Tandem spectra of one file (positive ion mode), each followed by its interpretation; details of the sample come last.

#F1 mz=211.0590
91.053  47 "C7H7+ loss of C3H4O5";
119.048  100 "C8H7O+ loss of C2H4O4";
120.051  10;
137.057  4;
147.043  81 "C9H7O2+ loss of CH2O2 + H2O";
148.046  7;
165.053  31 "C9H9O3+ loss of CH2O2";
166.056  3
Result: C10H11O5+; most likely C10H10O5 as [M+H]+. No structure assigned. Observed at 1.3 min.

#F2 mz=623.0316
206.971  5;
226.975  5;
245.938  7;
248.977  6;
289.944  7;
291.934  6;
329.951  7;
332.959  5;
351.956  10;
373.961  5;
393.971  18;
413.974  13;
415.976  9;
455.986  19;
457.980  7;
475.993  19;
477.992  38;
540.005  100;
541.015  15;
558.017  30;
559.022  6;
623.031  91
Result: Unassigned. Observed at 1.7 min.

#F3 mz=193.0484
65.036  2;
91.053  12 "C7H7+ loss of C3H2O4";
109.063  5 "C7H9O+ loss of C3O3";
119.047  10 "C8H7O+ loss of C2H2O3";
123.043  12;
124.045  2;
137.058  17 "C8H9O2+ loss of C2O2";
138.061  2;
147.043  9 "C9H7O2+ loss of CH2O2";
148.049  4;
150.030  3;
165.054  100 "C9H9O3+ loss of CO";
166.058  11
Result: The ion is C10H9O4+. Observed at 2.0 min.

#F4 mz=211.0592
91.053  5 "C7H7+ loss of C3H4O5";
109.064  3;
119.048  6 "C8H7O+ loss of C2H4O4";
123.043  24;
137.058  11 "C8H9O2+ loss of C2H2O3";
147.042  6 "C9H7O2+ loss of CH2O2 + H2O";
165.053  100 "C9H9O3+ loss of CH2O2";
166.057  7;
193.048  2
Result: C10H11O5+; most likely C10H10O5 as [M+H]+. No structure assigned. Class: Benzene and substituted derivatives. Observed at 2.0 min.

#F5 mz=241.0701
110.034  4;
134.037  2;
151.037  3 "C8H7O3+ loss of C3H6O3";
152.046  11;
153.054  28 "C8H9O3+ loss of C3H4O3";
154.055  3;
179.032  2 "C9H7O4+ loss of C2H6O2";
180.040  100;
181.044  7;
195.064  36 "C10H11O4+ loss of CH2O2";
196.069  3
Result: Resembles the [M+H]+ spectrum of 46-dimethylcurvulinic acid (CC(=O)c1c(O)c(C)c(O)c(C)c1CC(=O)O, m/z 239.0914); the precursor differs by +O -CH2. (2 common, 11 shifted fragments) Ion C11H13O6+, neutral C11H12O6. The link is tentative. Observed at 2.4 min.

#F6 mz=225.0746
79.053  3;
81.068  2;
91.053  41 "C7H7+ loss of C4H6O5";
103.052  2;
104.056  3;
105.045  2;
105.069  6 "C8H9+ loss of C3H4O5";
109.054  2;
118.040  5;
119.048  68 "C8H7O+ loss of C3H6O4";
120.052  2;
120.084  3;
123.041  3;
123.077  6;
124.073  3;
133.064  25 "C9H9O+ loss of C2H4O4";
136.087  2;
137.061  3;
146.037  3;
147.043  100 "C9H7O2+ loss of C2H6O3";
148.046  4;
161.060  6;
163.038  3;
164.043  5;
179.068  34 "C10H11O3+ loss of CH2O2";
180.072  6
Result: [M+H]+ of C11H12O5: Sinapic acid, COc1cc(C=CC(=O)O)cc(OC)c1O, or an isomer much like it. Class: Cinnamic acids and derivatives. Observed at 2.7 min.
Chance of each structure for C11H12O5 [M+H]+: Sinapic acid, COc1cc(C=CC(=O)O)cc(OC)c1O: 0.49; 3-(3,4-dihydroxy-5-methoxyphenyl)-2-methylprop-2-enoic acid, COc1cc(C=C(C)C(=O)O)cc(O)c1O: 0.05; 3-(4-hydroxy-2,5-dimethoxyphenyl)prop-2-enoic acid, COc1cc(C=CC(=O)O)c(OC)cc1O: 0.04; something else: 0.42

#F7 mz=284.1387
81.067  5;
95.048  4;
123.079  11 "C8H11O+ loss of C8H7N3O";
125.069  4 "C6H9N2O+ loss of C10H9NO";
130.064  100 "C9H8N+ loss of C7H10N2O2";
131.065  7;
131.083  6 "C10H11+ loss of C6H7N3O2";
132.087  4;
135.116  4;
139.112  4;
155.079  4 "C7H11N2O2+ loss of C9H7N";
170.061  11
Result: [M+H]+ of C16H17N3O2: cyclo(L-Trp-L-Pro), O=C1NC(Cc2c[nH]c3ccccc23)C(=O)N2CCCC12, or an isomer much like it. Class: Carboxylic acids and derivatives. Observed at 3.0 min.
Chance of each structure for C16H17N3O2 [M+H]+: cyclo(L-Trp-L-Pro), O=C1NC(Cc2c[nH]c3ccccc23)C(=O)N2CCCC12: 0.94; something else: 0.06

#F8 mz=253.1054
121.098  3;
123.042  41;
123.079  4;
124.046  4;
135.078  2;
137.093  3;
139.037  3;
143.084  3;
151.038  100 "C8H7O3+ loss of C5H10O2";
152.042  7;
165.050  2;
169.047  6;
171.078  2;
179.032  10 "C9H7O4+ loss of C4H10O";
187.077  2;
197.044  12 "C9H9O5+ loss of C4H8";
207.101  3
Result: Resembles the [M+H]+ spectrum of 4-hydroxy-3-(3-methylbut-2-enyl)benzoic acid (CC(C)=CCc1cc(C(=O)O)ccc1O, m/z 207.1016); the precursor differs by +CH2O2. 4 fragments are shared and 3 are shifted. Likely C13H16O5, observed as [M+H]+. The scaffold is a hypothesis. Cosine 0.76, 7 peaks. Observed at 3.2 min.

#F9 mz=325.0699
105.032  6 "C7H5O+";
107.048  19 "C7H7O+";
119.048  14 "C8H7O+";
121.027  14 "C7H5O2+";
123.040  7;
133.028  20 "C8H5O2+ loss of C10H8O4";
135.042  10 "C8H7O2+ loss of C10H6O4";
145.026  6;
147.044  7 "C9H7O2+ loss of C9H6O4";
161.022  11 "C9H5O3+ loss of C9H8O3";
165.052  5;
167.084  8;
178.073  6;
179.030  7;
195.080  10 "C14H11O+ loss of C4H2O5";
205.062  8 "C15H9O+ loss of C3H4O5";
207.079  8 "C15H11O+ loss of C3H2O5";
209.076  5;
223.074  100 "C15H11O2+ loss of C3H2O4";
224.079  18;
233.059  9 "C16H9O2+ loss of C2H4O4";
234.067  5;
251.070  16 "C16H11O3+ loss of C2H2O3";
252.078  9;
261.054  7 "C17H9O3+ loss of CH2O2 + H2O";
279.065  35 "C17H11O4+ loss of CH2O2";
307.058  16 "C18H11O5+ loss of H2O";
325.070  84 "precursor"
Result: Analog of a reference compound (O=C1OC(=Cc2ccc(O)cc2)C(=O)C1c1ccc(O)cc1); mass difference +27.9949, +CO. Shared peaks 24, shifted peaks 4. Formula C18H12O6, [M+H]+. The link is tentative. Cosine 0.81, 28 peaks. Observed at 3.4 min.

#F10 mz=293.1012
135.043  7 "C8H7O2+ loss of C7H10O4";
137.058  7 "C8H9O2+ loss of C7H8O4";
147.042  14 "C9H7O2+ loss of C6H10O4";
163.037  37 "C9H7O3+ loss of C6H10O3";
165.053  17 "C9H9O3+ loss of C6H8O3";
171.043  8 "C11H7O2+ loss of C4H10O4";
183.079  10 "C13H11O+ loss of C2H6O5";
185.094  7 "C13H13O+ loss of C2H4O5";
189.054  30 "C11H9O3+ loss of C4H8O3";
191.033  52 "C10H7O4+ loss of C5H10O2";
193.048  100 "C10H9O4+ loss of C5H8O2";
194.051  10;
201.089  7 "C13H13O2+ loss of C2H4O4";
207.028  10 "C10H7O5+ loss of C5H10O";
207.063  12 "C11H11O4+ loss of C4H6O2";
209.043  23 "C10H9O5+ loss of C5H8O";
211.074  15 "C14H11O2+ loss of CH6O4";
213.089  7 "C14H13O2+ loss of CH4O4";
219.028  12 "C11H7O5+ loss of C4H10O";
227.068  8 "C14H11O3+ loss of CH6O3";
229.084  17 "C14H13O3+ loss of CH2O2 + H2O";
231.101  11 "C14H15O3+ loss of CH2O3";
237.038  22 "C11H9O6+ loss of C4H8";
245.078  7 "C14H13O4+ loss of CH4O2";
247.096  55 "C14H15O4+ loss of CH2O2";
248.098  8;
265.105  18 "C14H17O5+ loss of CO";
293.102  15 "precursor"
Result: C15H17O6+; most likely C15H16O6 as [M+H]+. No structure assigned. Observed at 3.6 min.

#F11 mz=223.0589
77.038  10 "C6H5+ loss of C5H6O5";
79.053  6 "C6H7+ loss of C5H4O5";
89.039  3;
91.053  19 "C7H7+ loss of C4H4O5";
93.069  9 "C7H9+ loss of C4H2O5";
95.048  5 "C6H7O+ loss of C5H4O4";
103.053  83 "C8H7+ loss of C3H4O5";
104.055  6;
105.043  20;
105.068  14 "C8H9+ loss of C3H2O5";
107.049  4;
121.063  23 "C8H9O+ loss of C3H2O4";
123.078  4 "C8H11O+ loss of C3O4";
131.048  92 "C9H7O+ loss of C2H4O4";
132.050  8;
133.064  18 "C9H9O+ loss of C2H2O4";
135.044  10 "C8H7O2+ loss of C3H4O3";
146.033  3;
149.058  45 "C9H9O2+ loss of C2H2O3";
151.072  9;
159.043  67 "C10H7O2+ loss of CH2O2 + H2O";
160.046  5;
161.057  6;
163.038  13 "C9H7O3+ loss of C2H4O2";
164.043  8;
177.054  100 "C10H9O3+ loss of CH2O2";
178.055  7;
179.069  22 "C10H11O3+ loss of CO2"
Result: The ion is C11H11O5+. Observed at 3.6 min.

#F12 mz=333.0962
138.030  2;
151.037  8 "C8H7O3+ loss of C9H10O4";
166.025  4;
179.031  2 "C9H7O4+ loss of C8H10O3";
181.047  4 "C9H9O4+ loss of C8H8O3";
209.044  100 "C10H9O5+ loss of C7H8O2";
210.048  11;
219.028  11 "C11H7O5+ loss of C6H10O2";
272.067  4
Result: sulochrin, C17H16O7, [M+H]+, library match (level 2). SMILES COC(=O)c1cc(O)cc(OC)c1C(=O)c1c(O)cc(C)cc1O. Observed at 3.8 min.

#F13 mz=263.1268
79.053  2;
93.069  2;
103.052  3;
105.068  49 "C8H9+ loss of C7H10O4";
106.073  3;
133.063  66 "C9H9O+ loss of C6H10O3";
134.067  8;
149.059  6 "C9H9O2+ loss of C6H10O2";
161.058  100 "C10H9O2+ loss of C5H10O2";
162.063  11;
163.074  24 "C10H11O2+ loss of C5H8O2";
175.074  4 "C11H11O2+ loss of C4H8O2";
179.071  4;
189.054  54 "C11H9O3+ loss of C4H10O";
190.057  7;
207.064  39 "C11H11O4+ loss of C4H8";
208.068  4;
217.122  6 "C14H17O2+ loss of CH2O2";
245.116  3;
263.127  8 "precursor"
Result: C15H19O4+; most likely C15H18O4 as [M+H]+. No structure assigned. Class: Benzopyrans. Observed at 3.8 min.
Chance of each structure for C15H18O4 [M+H]+: CC1OC(=O)Cc2c3c(cc(O)c21)OC(C)(C)CC3: 0.04; CC1OC(=O)C(O)c2c1ccc1c2CCC(C)(C)O1: 0.04; CC1Cc2cc3c(c(O)c2C(=O)O1)CCC(C)(C)O3: 0.03; something else: 0.89

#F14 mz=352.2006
125.070  2 "C6H9N2O+";
130.064  100 "C9H8N+ indolylmethyl (quinolinium)";
131.067  10;
132.079  6 "C9H10N+";
155.078  3;
156.080  4 "C11H10N+ loss of C10H16N2O2";
159.091  6 "C10H11N2+ tryptophan immonium";
168.081  2;
170.058  10 "C11H8NO+ loss of C10H18N2O";
171.091  3 "C11H11N2+ loss of C10H15NO2";
183.103  3;
198.127  28 "C14H16N+ loss of C7H10N2O2";
199.085  2 "C12H11N2O+ loss of C9H15NO";
199.131  4;
268.144  3;
284.138  19 "C16H18N3O2+ loss of C5H8";
296.139  7 "C17H18N3O2+ loss of C4H8"
Result: Level 2: Deoxybrevianamide E | C21H25N3O2 | [M+H]+ | C=CC(C)(C)c1[nH]c2ccccc2c1CC1NC(=O)C2CCCN2C1=O. (Carboxylic acids and derivatives). Observed at 3.9 min.

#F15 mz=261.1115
129.070  14 "C10H9+ loss of C5H8O4";
131.084  20 "C10H11+ loss of C5H6O4";
141.069  17 "C11H9+ loss of C4H8O4";
145.063  64 "C10H9O+ loss of C5H8O3";
145.099  22 "C11H13+ loss of C4H4O4";
149.058  17 "C9H9O2+ loss of C6H8O2";
158.072  22;
159.079  29 "C11H11O+ loss of C4H6O3";
159.115  21 "C12H15+ loss of C3H2O4";
161.059  17 "C10H9O2+ loss of C5H8O2";
169.099  22 "C13H13+ loss of C2H4O4";
172.088  22;
173.058  43 "C11H9O2+ loss of C4H8O2";
173.094  26 "C12H13O+ loss of C3H4O3";
174.064  19;
177.054  17 "C10H9O3+ loss of C5H8O";
185.059  26 "C12H9O2+ loss of C3H8O2";
186.065  22;
187.074  56 "C12H11O2+ loss of C3H6O2";
187.110  25 "C13H15O+ loss of C2H2O3";
197.098  20;
199.072  13;
200.081  32;
201.088  20;
205.084  17 "C12H13O3+ loss of C3H4O";
215.105  100 "C14H15O2+ loss of CH2O2";
243.104  18;
261.112  17 "precursor"
Result: The ion is C15H17O4+. Observed at 3.9 min.

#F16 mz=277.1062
91.054  8 "C7H7+ loss of C8H10O5";
103.053  8 "C8H7+ loss of C7H10O5";
115.054  7 "C9H7+ loss of C6H10O5";
119.049  12 "C8H7O+ loss of C7H10O4";
129.069  7 "C10H9+ loss of C5H8O5";
131.048  13 "C9H7O+ loss of C6H10O4";
142.076  9;
143.047  7;
145.063  19 "C10H9O+ loss of C5H8O4";
147.043  100 "C9H7O2+ loss of C6H10O3";
148.047  9;
157.100  17 "C12H13+ loss of C3H4O5";
161.058  6 "C10H9O2+ loss of C5H8O3";
163.036  6;
171.043  20 "C11H7O2+ loss of C4H10O3";
173.059  13 "C11H9O2+ loss of C4H8O3";
175.038  56 "C10H7O3+ loss of C5H10O2";
177.053  23 "C10H9O3+ loss of C5H8O2";
185.095  18 "C13H13O+ loss of C2H4O4";
189.054  16 "C11H9O3+ loss of C4H8O2";
191.069  14 "C11H11O3+ loss of C4H6O2";
193.049  9 "C10H9O4+ loss of C5H8O";
195.079  8 "C14H11O+ loss of CH6O4";
198.066  12;
203.032  13 "C11H7O4+ loss of C4H10O";
213.090  10 "C14H13O2+ loss of CH2O2 + H2O";
221.043  6 "C11H9O5+ loss of C4H8";
231.100  29 "C14H15O3+ loss of CH2O2"
Result: The ion is C15H17O5+. Observed at 4.0 min.

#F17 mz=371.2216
109.100  2;
133.098  3;
135.042  3;
135.078  2;
135.117  2;
151.037  2;
163.038  100 "C9H7O3+";
164.039  15;
165.054  4;
181.050  5 "C9H9O4+ loss of C14H22";
189.162  3;
191.177  6 "C14H23+ loss of C9H8O4";
353.211  8 "C23H29O3+ loss of H2O";
371.221  23 "precursor"
Result: The ion is C23H31O4+. Observed at 4.4 min.

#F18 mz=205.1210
77.039  16 "C6H5+ loss of C7H12O2";
78.045  8;
79.054  7 "C6H7+ loss of C7H10O2";
91.053  54 "C7H7+ loss of C6H10O2";
93.068  22 "C7H9+ loss of C6H8O2";
95.048  7 "C6H7O+ loss of C7H10O";
103.051  8;
105.044  20;
105.070  16 "C8H9+ loss of C5H8O2";
106.047  6;
115.052  12;
117.067  8;
118.071  6;
119.060  6;
119.084  23 "C9H11+ loss of C4H6O2";
121.064  11 "C8H9O+ loss of C5H8O";
129.069  26 "C10H9+ loss of C3H8O2";
131.085  29 "C10H11+ loss of C3H6O2";
144.091  17;
145.097  8;
147.079  100 "C10H11O+ loss of C3H6O";
148.082  10;
149.060  11;
159.117  33 "C12H15+ loss of CH2O2";
163.032  7;
163.072  8;
172.086  8;
173.091  6
Result: The ion is C13H17O2+. Observed at 4.5 min.

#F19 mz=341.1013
111.079  3;
113.059  3;
201.054  4 "C12H9O3+ loss of C7H8O3";
209.076  2;
229.048  10 "C13H9O4+ loss of C6H8O2";
243.067  2;
253.048  4 "C15H9O4+ loss of C4H8O2";
257.044  88 "C14H9O5+ loss of C5H8O";
258.046  17;
259.058  4;
271.058  33 "C15H11O5+ loss of C4H6O";
272.065  2;
280.072  2;
283.057  2;
287.056  7;
295.095  3;
298.081  10;
301.070  5 "C16H13O6+ loss of C3H4";
313.107  100 "C18H17O5+ loss of CO";
314.111  18;
315.110  2;
326.078  100;
327.083  25;
328.079  3;
341.101  45 "precursor"
Result: The ion is C19H17O6+. Observed at 4.6 min.

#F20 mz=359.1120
229.050  4;
245.043  2;
253.049  3;
257.044  63 "C14H9O5+ loss of C5H10O2";
258.048  9;
271.059  21 "C15H11O5+ loss of C4H8O2";
272.065  4;
295.094  6 "C18H15O4+ loss of CH2O2 + H2O";
298.082  5;
299.056  2;
308.065  5;
311.056  2;
313.107  100 "C18H17O5+ loss of CH2O2";
314.109  20;
315.113  3;
323.090  6 "C19H15O5+ loss of 2 H2O";
326.078  88;
327.082  19;
341.102  71 "C19H17O6+ loss of H2O";
342.105  17
Result: C19H19O7+; most likely C19H18O7 as [M+H]+. No structure assigned. Observed at 4.6 min.

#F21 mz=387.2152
95.085  9 "C7H11+";
97.065  6 "C6H9O+";
107.082  9;
121.062  8;
121.099  14 "C9H13+";
123.041  12;
133.100  13 "C10H13+";
134.033  5;
135.115  9 "C10H15+";
139.075  6 "C8H11O2+";
148.120  6;
149.130  10;
151.035  13;
163.037  8 "C9H7O3+";
175.148  15;
179.032  100 "C9H7O4+";
180.036  6;
189.059  5;
189.163  16 "C14H21+ loss of C9H10O5";
190.169  31;
191.177  25 "C14H23+ loss of C9H8O5";
192.178  6;
207.065  17 "C11H11O4+ loss of C12H20O";
221.078  9 "C12H13O4+ loss of C11H18O";
255.124  7;
259.096  5 "C15H15O4+ loss of C8H16O";
299.127  7 "C18H19O4+ loss of C5H12O";
369.208  8
Result: C23H31O5+; most likely C23H30O5 as [M+H]+. No structure assigned. Observed at 4.7 min.
Chance of each structure for C23H30O5 [M+H]+: Stachybotrydial, CC1CCC2C(C)(C)C(O)CCC2(C)C12Cc1c(O)cc(C=O)c(C=O)c1O2: 0.11; Stachybotrane A, CC1CCC2C(C)(C)C(O)CCC2(C)C12Cc1c(O)cc3c(c1O2)COC3=O: 0.11; Stachartin B, CC1CCC2C(C)(C)C(O)CCC2(C)C12Cc1c(O)cc3c(c1O2)C(=O)OC3: 0.11; something else: 0.67

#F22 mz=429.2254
93.069  5 "C7H9+";
95.085  9 "C7H11+";
107.084  10 "C8H11+";
109.100  11 "C8H13+";
119.085  10 "C9H11+";
121.100  31 "C9H13+";
133.101  6 "C10H13+";
135.080  5;
135.115  24 "C10H15+";
136.121  5;
147.116  4 "C11H15+";
149.130  6 "C11H17+";
151.037  7 "C8H7O3+";
163.147  8 "C12H19+";
175.147  17 "C13H19+";
179.033  100 "C9H7O4+";
180.036  8;
189.163  37 "C14H21+";
190.169  32;
191.177  20 "C14H23+";
207.064  24 "C11H11O4+";
219.065  4;
221.081  12 "C12H13O4+";
259.100  5;
261.112  6;
273.113  13;
369.205  20 "C23H29O4+ loss of C2H4O2";
370.209  6
Result: C25H32O6, [M+H]+: CC(=O)OC1CCC2(C)C(CCC(C)C23Cc2c(O)cc4c(c2O3)COC4=O)C1(C)C or an isomer (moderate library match). Belongs to Organoheterocyclic compounds > Isocoumarans. Observed at 5.1 min.

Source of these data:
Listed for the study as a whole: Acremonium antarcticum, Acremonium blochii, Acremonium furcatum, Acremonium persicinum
Mass spectrometer: impact HD
Preparation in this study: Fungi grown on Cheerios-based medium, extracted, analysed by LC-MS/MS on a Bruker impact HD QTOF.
This injection: medium: Cheerios-based medium; method: LC-MS/MS, Bruker impact HD
Data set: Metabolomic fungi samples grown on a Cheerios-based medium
